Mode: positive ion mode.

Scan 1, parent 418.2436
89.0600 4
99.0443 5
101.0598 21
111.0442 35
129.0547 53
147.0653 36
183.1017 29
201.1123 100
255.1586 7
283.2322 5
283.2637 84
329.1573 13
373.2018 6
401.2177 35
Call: Ion formula C20H36NO8+; adduct and structure open. RT = 605 s.
Peaks: m/z 89.0600 C4H9O2+; m/z 99.0443 C5H7O2+; m/z 101.0598 C5H9O2+; m/z 111.0442 C6H7O2+; m/z 129.0547 C6H9O3+; m/z 147.0653 C6H11O4+; m/z 183.1017 C10H15O3+; m/z 201.1123 C10H17O4+; m/z 255.1586 C14H23O4+; m/z 283.2637 C18H35O2+; m/z 401.2177 C20H33O8+ loss of NH3

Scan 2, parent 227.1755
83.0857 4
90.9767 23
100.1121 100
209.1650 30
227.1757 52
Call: Ion formula C12H23N2O2+; adduct and structure open. RT = 607 s.
Peaks: m/z 83.0857 C6H11+; m/z 100.1121 C6H14N+; m/z 209.1650 C12H21N2O+ loss of H2O; m/z 227.1757 C12H23N2O2+ (precursor)

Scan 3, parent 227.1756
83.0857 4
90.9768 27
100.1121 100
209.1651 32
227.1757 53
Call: Ion formula C12H23N2O2+; adduct and structure open. RT = 612 s.
Peaks: m/z 83.0857 C6H11+; m/z 100.1121 C6H14N+; m/z 209.1651 C12H21N2O+ loss of H2O; m/z 227.1757 C12H23N2O2+ (precursor)

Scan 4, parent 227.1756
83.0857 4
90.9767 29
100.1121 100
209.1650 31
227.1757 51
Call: Ion formula C12H23N2O2+; adduct and structure open. RT = 618 s.
Peaks: m/z 83.0857 C6H11+; m/z 100.1121 C6H14N+; m/z 209.1650 C12H21N2O+ loss of H2O; m/z 227.1757 C12H23N2O2+ (precursor)

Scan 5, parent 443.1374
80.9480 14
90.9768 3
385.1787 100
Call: Not annotated. RT = 632 s

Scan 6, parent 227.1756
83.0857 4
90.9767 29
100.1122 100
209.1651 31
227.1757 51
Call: Ion formula C12H23N2O2+; adduct and structure open. RT = 645 s.
Peaks: m/z 83.0857 C6H11+; m/z 100.1122 C6H14N+; m/z 209.1651 C12H21N2O+ loss of H2O; m/z 227.1757 C12H23N2O2+ (precursor)

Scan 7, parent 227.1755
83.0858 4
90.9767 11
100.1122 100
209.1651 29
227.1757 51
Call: Ion formula C12H23N2O2+; adduct and structure open. RT = 650 s.
Peaks: m/z 100.1122 C6H14N+; m/z 209.1651 C12H21N2O+ loss of H2O; m/z 227.1757 C12H23N2O2+ (precursor)

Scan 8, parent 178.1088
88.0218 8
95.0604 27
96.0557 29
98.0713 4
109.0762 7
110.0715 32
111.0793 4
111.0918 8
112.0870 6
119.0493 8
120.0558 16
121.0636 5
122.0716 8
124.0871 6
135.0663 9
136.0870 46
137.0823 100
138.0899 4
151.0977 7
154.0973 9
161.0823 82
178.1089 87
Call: Ion formula C8H12N5+; adduct and structure open. RT = 653 s.
Peaks: m/z 95.0604 C5H7N2+ loss of C3H5N3; m/z 96.0557 C4H6N3+ loss of C4H6N2; m/z 98.0713 C4H8N3+ loss of C4H4N2; m/z 109.0762 C6H9N2+ loss of C2H3N3; m/z 110.0715 C5H8N3+ loss of C3H4N2; m/z 111.0918 C6H11N2+ loss of C2HN3; m/z 112.0870 C5H10N3+ loss of C3H2N2; m/z 120.0558 C6H6N3+ loss of C2H6N2; m/z 122.0716 C6H8N3+ loss of C2H4N2; m/z 124.0871 C6H10N3+ loss of C2H2N2; m/z 135.0663 C6H7N4+ loss of C2H5N; m/z 136.0870 C7H10N3+ loss of CH2N2; m/z 137.0823 C6H9N4+ loss of C2H3N; m/z 151.0977 C7H11N4+ loss of HCN; m/z 161.0823 C8H9N4+ loss of NH3; m/z 178.1089 C8H12N5+ (precursor)

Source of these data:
MS platform: Q Exactive
Study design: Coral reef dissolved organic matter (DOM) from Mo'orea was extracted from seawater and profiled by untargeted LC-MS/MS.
Run type: blank
Method: Q Exactive LC-MS/MS, PPL extract
Dataset: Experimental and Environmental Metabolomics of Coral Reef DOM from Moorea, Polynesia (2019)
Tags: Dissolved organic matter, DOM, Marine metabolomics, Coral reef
